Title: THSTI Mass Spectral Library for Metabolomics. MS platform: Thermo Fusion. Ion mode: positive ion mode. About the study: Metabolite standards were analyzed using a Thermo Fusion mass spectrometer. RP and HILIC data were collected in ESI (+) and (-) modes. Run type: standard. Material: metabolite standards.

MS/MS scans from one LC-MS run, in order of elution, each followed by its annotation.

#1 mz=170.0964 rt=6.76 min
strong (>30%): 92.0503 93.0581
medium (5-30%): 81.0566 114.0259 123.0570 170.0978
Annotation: Composition C12H12N+; not identified further. Likely class: Benzene and substituted derivatives. (p = 1.00).
Annotated peaks: 92.0503 C6H6N+ (loss of C6H6) | 93.0581 C6H7N+• | 170.0978 C12H12N+ precursor

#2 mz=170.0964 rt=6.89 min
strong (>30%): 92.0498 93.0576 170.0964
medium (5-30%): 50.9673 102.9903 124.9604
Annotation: Composition C12H12N+; not identified further. Likely class: Benzene and substituted derivatives. (p = 1.00).
Annotated peaks: 92.0498 C6H6N+ (loss of C6H6) | 93.0576 C6H7N+• | 170.0964 C12H12N+ precursor

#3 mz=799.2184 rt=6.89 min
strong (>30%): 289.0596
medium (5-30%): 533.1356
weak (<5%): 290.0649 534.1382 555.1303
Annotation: Unassigned.

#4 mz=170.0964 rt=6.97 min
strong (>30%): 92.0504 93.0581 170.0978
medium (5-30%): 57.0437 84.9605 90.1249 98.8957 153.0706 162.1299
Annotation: Composition C12H12N+; not identified further. Likely class: Benzene and substituted derivatives. (p = 1.00).
Annotated peaks: 92.0504 C6H6N+ (loss of C6H6) | 93.0581 C6H7N+• | 153.0706 C12H9+ (loss of NH3) | 170.0978 C12H12N+ precursor

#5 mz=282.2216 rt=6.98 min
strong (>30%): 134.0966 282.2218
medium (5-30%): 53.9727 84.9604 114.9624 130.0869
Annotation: C20H28N+; most likely C20H27N as [M+H]+. No structure assigned. (p = 0.90).
Annotated peaks: 134.0966 C9H12N+ | 282.2218 C20H28N+ precursor

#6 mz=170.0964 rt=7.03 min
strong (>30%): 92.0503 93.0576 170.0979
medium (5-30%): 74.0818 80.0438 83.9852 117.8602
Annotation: Composition C12H12N+; not identified further. Likely class: Benzene and substituted derivatives. (p = 1.00).
Annotated peaks: 92.0503 C6H6N+ (loss of C6H6) | 93.0576 C6H7N+• | 170.0979 C12H12N+ precursor

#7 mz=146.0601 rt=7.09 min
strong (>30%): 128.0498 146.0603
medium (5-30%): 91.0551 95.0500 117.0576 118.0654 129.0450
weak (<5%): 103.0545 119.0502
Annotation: Composition C9H8NO+; not identified further. Likely class: Isoquinolines and derivatives. (p = 1.00).
Annotated peaks: 91.0551 C7H7+ (loss of C2HNO) | 103.0545 C8H7+ (loss of HNCO) | 118.0654 C8H8N+ (loss of CO) | 128.0498 C9H6N+ (loss of H2O) | 146.0603 C9H8NO+ precursor

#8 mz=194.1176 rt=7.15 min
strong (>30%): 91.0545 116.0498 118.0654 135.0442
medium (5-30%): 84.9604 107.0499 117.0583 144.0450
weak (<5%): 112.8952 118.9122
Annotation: Composition C11H16NO2+; not identified further. (p = 0.99).
Annotated peaks: 91.0545 C7H7+ | 107.0499 C7H7O+ (loss of C4H9NO) | 116.0498 C8H6N+ (loss of C3H10O2) | 118.0654 C8H8N+ (loss of C3H8O2) | 135.0442 C8H7O2+ (loss of C3H9N)
Possible structures for C11H15NO2 [M+H]+ (probability): 1,3-Benzodioxolylbutanamine, CCC(N)Cc1ccc2c(c1)OCO2 (12%) | something else (88%)

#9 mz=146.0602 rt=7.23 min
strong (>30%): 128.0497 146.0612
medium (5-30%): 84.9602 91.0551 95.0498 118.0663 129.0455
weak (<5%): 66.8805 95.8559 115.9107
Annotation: Composition C9H8NO+; not identified further. Likely class: Isoquinolines and derivatives. (p = 1.00).
Annotated peaks: 91.0551 C7H7+ (loss of C2HNO) | 118.0663 C8H8N+ (loss of CO) | 128.0497 C9H6N+ (loss of H2O) | 146.0612 C9H8NO+ precursor

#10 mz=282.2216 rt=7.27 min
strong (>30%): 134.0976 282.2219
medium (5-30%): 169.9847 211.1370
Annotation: C20H28N+; most likely C20H27N as [M+H]+. No structure assigned. Likely class: Benzene and substituted derivatives. (p = 0.90).
Annotated peaks: 134.0976 C9H12N+ | 211.1370 C15H17N+• | 282.2219 C20H28N+ precursor

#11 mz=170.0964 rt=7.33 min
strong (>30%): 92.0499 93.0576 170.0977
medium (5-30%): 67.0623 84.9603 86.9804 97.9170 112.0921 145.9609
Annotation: Composition C12H12N+; not identified further. Likely class: Benzene and substituted derivatives. (p = 1.00).
Annotated peaks: 92.0499 C6H6N+ (loss of C6H6) | 93.0576 C6H7N+• | 170.0977 C12H12N+ precursor

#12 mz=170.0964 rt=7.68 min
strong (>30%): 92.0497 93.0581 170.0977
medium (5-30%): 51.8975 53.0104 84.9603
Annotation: Composition C12H12N+; not identified further. Likely class: Benzene and substituted derivatives. (p = 1.00).
Annotated peaks: 92.0497 C6H6N+ (loss of C6H6) | 93.0581 C6H7N+• | 170.0977 C12H12N+ precursor

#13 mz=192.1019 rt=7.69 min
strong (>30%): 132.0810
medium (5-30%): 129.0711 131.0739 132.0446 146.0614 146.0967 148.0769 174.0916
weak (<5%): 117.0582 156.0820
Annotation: Composition C11H14NO2+; not identified further. (p = 1.00).
Annotated peaks: 129.0711 C10H9+ (loss of CH5NO2) | 132.0446 C8H6NO+ (loss of C3H8O) | 132.0810 C9H10N+ (loss of C2H4O2) | 146.0614 C9H8NO+ (loss of C2H6O) | 146.0967 C10H12N+ (loss of CH2O2) | 148.0769 C9H10NO+ (loss of C2H4O) | 174.0916 C11H12NO+ (loss of H2O)

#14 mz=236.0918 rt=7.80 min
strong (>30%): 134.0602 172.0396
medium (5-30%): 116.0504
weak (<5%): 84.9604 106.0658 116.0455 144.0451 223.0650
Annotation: C12H14NO4+; most likely C12H13NO4 as [M+H]+. No structure assigned. (p = 0.94).
Annotated peaks: 116.0504 C8H6N+ | 134.0602 C8H8NO+ | 172.0396 C10H6NO2+ (loss of C2H8O2)

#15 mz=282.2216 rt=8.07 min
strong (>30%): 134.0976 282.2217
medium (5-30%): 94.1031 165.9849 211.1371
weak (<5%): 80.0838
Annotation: C20H28N+; most likely C20H27N as [M+H]+. No structure assigned. (p = 0.90).
Annotated peaks: 134.0976 C9H12N+ | 211.1371 C15H17N+• | 282.2217 C20H28N+ precursor

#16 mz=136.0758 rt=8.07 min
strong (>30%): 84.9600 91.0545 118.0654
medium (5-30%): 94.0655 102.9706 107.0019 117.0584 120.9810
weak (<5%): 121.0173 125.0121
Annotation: Composition C8H10NO+; not identified further. (p = 1.00).
Annotated peaks: 91.0545 C7H7+ (loss of CH3NO) | 94.0655 C6H8N+ (loss of C2H2O) | 117.0584 C8H7N+• | 118.0654 C8H8N+ (loss of H2O)

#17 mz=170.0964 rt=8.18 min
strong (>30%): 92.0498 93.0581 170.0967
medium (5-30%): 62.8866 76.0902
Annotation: Composition C12H12N+; not identified further. Likely class: Benzene and substituted derivatives. (p = 1.00).
Annotated peaks: 92.0498 C6H6N+ (loss of C6H6) | 93.0581 C6H7N+• | 170.0967 C12H12N+ precursor

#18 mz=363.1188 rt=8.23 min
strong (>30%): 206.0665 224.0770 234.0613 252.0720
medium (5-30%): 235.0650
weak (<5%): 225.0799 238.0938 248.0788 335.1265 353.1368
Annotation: No annotation.

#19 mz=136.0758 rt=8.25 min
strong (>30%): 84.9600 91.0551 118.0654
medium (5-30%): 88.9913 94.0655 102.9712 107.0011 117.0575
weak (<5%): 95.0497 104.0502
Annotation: Composition C8H10NO+; not identified further. (p = 1.00).
Annotated peaks: 91.0551 C7H7+ (loss of CH3NO) | 94.0655 C6H8N+ (loss of C2H2O) | 117.0575 C8H7N+• | 118.0654 C8H8N+ (loss of H2O)

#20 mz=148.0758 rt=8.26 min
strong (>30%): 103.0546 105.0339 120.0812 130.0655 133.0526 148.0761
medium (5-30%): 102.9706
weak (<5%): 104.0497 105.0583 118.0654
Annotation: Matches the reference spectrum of 3-methyl-2-oxindole. Formula C9H9NO, ion [M+H]+, structure c1ccc2c(c1)N=C(O)C2C. Class: Organoheterocyclic compounds > Indoles and derivatives.
Annotated peaks: 103.0546 C8H7+ (loss of CH3NO) | 105.0339 C7H5O+ (loss of C2H5N) | 118.0654 C8H8N+ (loss of CH2O) | 120.0812 C8H10N+ (loss of CO) | 130.0655 C9H8N+ (loss of H2O) | 133.0526 C8H7NO+• | 148.0761 C9H10NO+ precursor

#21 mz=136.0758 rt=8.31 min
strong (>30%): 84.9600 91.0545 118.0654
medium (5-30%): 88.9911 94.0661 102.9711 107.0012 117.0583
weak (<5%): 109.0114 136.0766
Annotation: Composition C8H10NO+; not identified further. (p = 1.00).
Annotated peaks: 91.0545 C7H7+ (loss of CH3NO) | 94.0661 C6H8N+ (loss of C2H2O) | 117.0583 C8H7N+• | 118.0654 C8H8N+ (loss of H2O) | 136.0766 C8H10NO+ precursor

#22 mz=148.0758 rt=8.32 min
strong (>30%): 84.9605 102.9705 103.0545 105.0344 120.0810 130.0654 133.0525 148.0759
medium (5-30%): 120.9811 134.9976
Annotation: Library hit: 3-methyl-2-oxindole; C9H9NO; [M+H]+; CC1C(O)=Nc2ccccc21. Alternative with the same formula: Cc1c(O)[nH]c2ccccc12. Class: Organoheterocyclic compounds > Indoles and derivatives.
Annotated peaks: 103.0545 C8H7+ (loss of CH3NO) | 105.0344 C7H5O+ (loss of C2H5N) | 120.0810 C8H10N+ (loss of CO) | 130.0654 C9H8N+ (loss of H2O) | 133.0525 C8H7NO+• | 148.0759 C9H10NO+ precursor

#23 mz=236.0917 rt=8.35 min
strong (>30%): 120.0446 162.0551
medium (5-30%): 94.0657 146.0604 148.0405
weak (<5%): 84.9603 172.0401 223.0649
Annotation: C12H14NO4+; most likely C12H13NO4 as [M+H]+. No structure assigned. (p = 0.94).
Annotated peaks: 94.0657 C6H8N+ | 120.0446 C7H6NO+ | 146.0604 C9H8NO+ (loss of C3H6O3) | 148.0405 C8H6NO2+ (loss of C4H8O2) | 162.0551 C9H8NO2+ (loss of C3H6O2)
Possible structures for C12H13NO4 [M+H]+ (probability): CCOC(=O)C(=O)C=C(O)c1ccccc1N (in silico) (21%) | something else (79%)

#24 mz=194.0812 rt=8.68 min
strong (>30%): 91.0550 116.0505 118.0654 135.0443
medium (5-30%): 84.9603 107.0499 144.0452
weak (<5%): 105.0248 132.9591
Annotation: C10H12NO3+; most likely C10H11NO3 as [M+H]+. No structure assigned. (p = 0.94).
Annotated peaks: 91.0550 C7H7+ | 107.0499 C7H7O+ (loss of C3H5NO2) | 116.0505 C8H6N+ (loss of C2H6O3) | 118.0654 C8H8N+ (loss of C2H4O3) | 135.0443 C8H7O2+ (loss of C2H5NO) | 144.0452 C9H6NO+ (loss of CH6O2)

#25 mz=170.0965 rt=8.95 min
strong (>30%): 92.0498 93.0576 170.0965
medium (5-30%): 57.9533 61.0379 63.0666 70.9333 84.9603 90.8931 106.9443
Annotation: Composition C12H12N+; not identified further. Likely class: Benzene and substituted derivatives. (p = 1.00).
Annotated peaks: 92.0498 C6H6N+ (loss of C6H6) | 93.0576 C6H7N+• | 170.0965 C12H12N+ precursor

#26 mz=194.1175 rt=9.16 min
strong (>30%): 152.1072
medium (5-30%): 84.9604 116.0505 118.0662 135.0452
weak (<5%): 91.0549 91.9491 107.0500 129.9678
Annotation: Composition C11H16NO2+; not identified further. (p = 0.99).
Annotated peaks: 91.0549 C7H7+ | 116.0505 C8H6N+ (loss of C3H10O2) | 118.0662 C8H8N+ (loss of C3H8O2) | 135.0452 C8H7O2+ (loss of C3H9N) | 152.1072 C9H14NO+ (loss of C2H2O)

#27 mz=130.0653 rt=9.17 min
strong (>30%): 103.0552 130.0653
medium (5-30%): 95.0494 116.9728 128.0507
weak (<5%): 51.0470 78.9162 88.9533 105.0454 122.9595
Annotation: Composition C9H8N+; not identified further. (p = 1.00).
Annotated peaks: 103.0552 C8H7+ (loss of HCN) | 130.0653 C9H8N+ precursor

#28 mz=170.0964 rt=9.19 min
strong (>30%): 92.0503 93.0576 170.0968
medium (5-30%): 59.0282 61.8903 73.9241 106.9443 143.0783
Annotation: Composition C12H12N+; not identified further. Likely class: Benzene and substituted derivatives. (p = 1.00).
Annotated peaks: 92.0503 C6H6N+ (loss of C6H6) | 93.0576 C6H7N+• | 170.0968 C12H12N+ precursor

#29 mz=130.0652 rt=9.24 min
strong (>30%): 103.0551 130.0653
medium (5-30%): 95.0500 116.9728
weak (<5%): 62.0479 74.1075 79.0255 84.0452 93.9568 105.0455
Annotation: Composition C9H8N+; not identified further. (p = 1.00).
Annotated peaks: 103.0551 C8H7+ (loss of HCN) | 130.0653 C9H8N+ precursor

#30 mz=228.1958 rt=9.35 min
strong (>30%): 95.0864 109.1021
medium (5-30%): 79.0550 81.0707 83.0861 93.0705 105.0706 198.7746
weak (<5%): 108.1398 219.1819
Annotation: Composition C13H26NO2+; not identified further. (p = 1.00).
Annotated peaks: 79.0550 C6H7+ | 81.0707 C6H9+ | 83.0861 C6H11+ | 93.0705 C7H9+ | 95.0864 C7H11+ | 105.0706 C8H9+ | 109.1021 C8H13+

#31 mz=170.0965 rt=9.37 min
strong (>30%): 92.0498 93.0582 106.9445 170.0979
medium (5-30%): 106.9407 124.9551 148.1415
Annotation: Composition C12H12N+; not identified further. Likely class: Benzene and substituted derivatives. (p = 1.00).
Annotated peaks: 92.0498 C6H6N+ (loss of C6H6) | 93.0582 C6H7N+• | 170.0979 C12H12N+ precursor

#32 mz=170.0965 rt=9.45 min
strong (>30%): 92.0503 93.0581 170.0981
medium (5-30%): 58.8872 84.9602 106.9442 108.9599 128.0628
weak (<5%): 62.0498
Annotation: Composition C12H12N+; not identified further. Likely class: Benzene and substituted derivatives. (p = 1.00).
Annotated peaks: 92.0503 C6H6N+ (loss of C6H6) | 93.0581 C6H7N+• | 170.0981 C12H12N+ precursor

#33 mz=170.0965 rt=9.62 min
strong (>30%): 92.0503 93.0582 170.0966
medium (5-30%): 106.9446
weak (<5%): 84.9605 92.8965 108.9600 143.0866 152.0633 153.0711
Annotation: Composition C12H12N+; not identified further. Likely class: Benzene and substituted derivatives. (p = 1.00).
Annotated peaks: 92.0503 C6H6N+ (loss of C6H6) | 93.0582 C6H7N+• | 170.0966 C12H12N+ precursor

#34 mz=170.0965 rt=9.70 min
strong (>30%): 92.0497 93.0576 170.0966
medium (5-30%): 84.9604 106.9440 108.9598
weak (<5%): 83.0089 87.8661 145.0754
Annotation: Composition C12H12N+; not identified further. Likely class: Benzene and substituted derivatives. (p = 1.00).
Annotated peaks: 92.0497 C6H6N+ (loss of C6H6) | 93.0576 C6H7N+• | 170.0966 C12H12N+ precursor

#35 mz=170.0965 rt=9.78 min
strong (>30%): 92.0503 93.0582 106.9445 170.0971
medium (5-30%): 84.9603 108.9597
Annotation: Composition C12H12N+; not identified further. Likely class: Benzene and substituted derivatives. (p = 1.00).
Annotated peaks: 92.0503 C6H6N+ (loss of C6H6) | 93.0582 C6H7N+• | 170.0971 C12H12N+ precursor

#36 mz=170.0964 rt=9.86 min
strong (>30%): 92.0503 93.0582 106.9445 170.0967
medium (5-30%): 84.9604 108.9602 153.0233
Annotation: Composition C12H12N+; not identified further. Likely class: Benzene and substituted derivatives. (p = 1.00).
Annotated peaks: 92.0503 C6H6N+ (loss of C6H6) | 93.0582 C6H7N+• | 170.0967 C12H12N+ precursor

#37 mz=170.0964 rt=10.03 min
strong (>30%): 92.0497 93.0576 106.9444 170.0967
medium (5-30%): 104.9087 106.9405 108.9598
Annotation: Composition C12H12N+; not identified further. Likely class: Benzene and substituted derivatives. (p = 1.00).
Annotated peaks: 92.0497 C6H6N+ (loss of C6H6) | 93.0576 C6H7N+• | 170.0967 C12H12N+ precursor

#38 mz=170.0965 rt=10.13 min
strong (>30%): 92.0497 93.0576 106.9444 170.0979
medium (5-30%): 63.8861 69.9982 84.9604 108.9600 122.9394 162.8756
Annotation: Composition C12H12N+; not identified further. Likely class: Benzene and substituted derivatives. (p = 1.00).
Annotated peaks: 92.0497 C6H6N+ (loss of C6H6) | 93.0576 C6H7N+• | 170.0979 C12H12N+ precursor
